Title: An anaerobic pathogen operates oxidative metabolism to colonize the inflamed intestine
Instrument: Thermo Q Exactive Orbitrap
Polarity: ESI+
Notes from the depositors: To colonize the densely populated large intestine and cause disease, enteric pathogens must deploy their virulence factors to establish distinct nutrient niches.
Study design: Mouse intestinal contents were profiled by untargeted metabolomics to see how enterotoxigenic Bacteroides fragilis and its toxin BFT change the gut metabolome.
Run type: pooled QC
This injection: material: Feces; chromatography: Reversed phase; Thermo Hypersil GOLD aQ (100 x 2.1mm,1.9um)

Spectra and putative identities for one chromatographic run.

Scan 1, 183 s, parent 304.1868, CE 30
over 50%: m/z 86.0969 [C5H12N+], 157.1337 [C8H17N2O+], 185.1287 [C9H17N2O2+]
10 to 50%: m/z 84.0813 [C5H10N+], 120.0658 [C4H10NO3+], 286.1759 [C13H24N3O4+ loss of H2O]
up to 10%: m/z 70.0652 [C4H8N+], 130.0861 [C6H12NO2+], 229.0641, 286.0576
Likely formula C13H25N3O5 ([M+H]+, ion C13H26N3O5+). Estimated probability 0.96.

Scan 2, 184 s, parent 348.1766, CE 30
over 50%: m/z 72.0808 [C4H10N+], 118.0862 [C5H12NO2+]
10 to 50%: m/z 70.0288 [C3H4NO+], 140.0710 [C7H10NO2+], 185.0555 [C7H9N2O4+], 187.1078 [C8H15N2O3+], 231.0977 [C9H15N2O5+], 233.1132 [C9H17N2O5+], 284.1251 [C12H18N3O5+ loss of C2H8O2], 302.1349 [C12H20N3O6+ loss of C2H6O]
Likely formula C14H25N3O7 ([M+H]+, ion C14H26N3O7+). Estimated probability 1.00.

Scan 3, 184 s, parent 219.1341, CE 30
over 50%: m/z 60.0446 [C2H6NO+], 86.0969 [C5H12N+], 132.1020 [C6H14NO2+ loss of C3H5NO2], 173.1288 [C8H17N2O2+ loss of CH2O2], 219.1341 [precursor]
10 to 50%: m/z 201.1235 [C9H17N2O3+ loss of H2O]
up to 10%: m/z 84.0812 [C5H10N+], 87.0558 [C3H7N2O+], 128.1070 [C7H14NO+ loss of C2H5NO3]
C9H18N2O4, seen as [M+H]+. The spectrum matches Serylleucine, C(O)C(N)C(=O)NC(CC(C)C)C(=O)O (MSI level 2). Isomers are not excluded.

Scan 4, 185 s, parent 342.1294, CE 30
over 50%: m/z 116.0706 [C5H10NO2+]
10 to 50%: m/z 70.0652 [C4H8N+]
up to 10%: m/z 84.0448 [C4H6NO+], 84.0815 [C5H10N+], 88.0398, 181.0612 [C8H9N2O3+], 199.0721 [C8H11N2O4+], 227.0667 [C9H11N2O5+]
Likely formula C14H19N3O7 ([M+H]+, ion C14H20N3O7+). Estimated probability 0.91.
Ranked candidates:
  0.21 O=C(O)CC(NC(=O)C1CCC(=O)N1)C(=O)N1CCCC1C(=O)O as [M+H]+ (in silico)
  0.03 Glu-Asp-Pro, NC(CCC(=O)O)C(=O)NC(CC(=O)O)C(=O)N1CCCC1C(=O)O as [M+H-H2O]+
  0.76 something else

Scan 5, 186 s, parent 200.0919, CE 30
over 50%: m/z 140.0708 [C7H10NO2+ loss of C2H4O2], 182.0813 [C9H12NO3+ loss of H2O], 200.0918 [precursor]
10 to 50%: m/z 122.0601 [C7H8NO+ loss of C2H6O3], 128.9507, 130.9665, 136.0760 [C8H10NO+ loss of CH2O2 + H2O], 148.9772, 154.0863 [C8H12NO2+ loss of CH2O2], 176.9597
The ion is C9H14NO4+. Estimated probability 0.99.
Ranked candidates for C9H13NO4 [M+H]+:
  0.12 2-(4-acetyl-5-methyl-2-oxopyrrolidin-3-yl)acetic acid, CC(=O)C1C(C)NC(=O)C1CC(=O)O
  0.88 something else
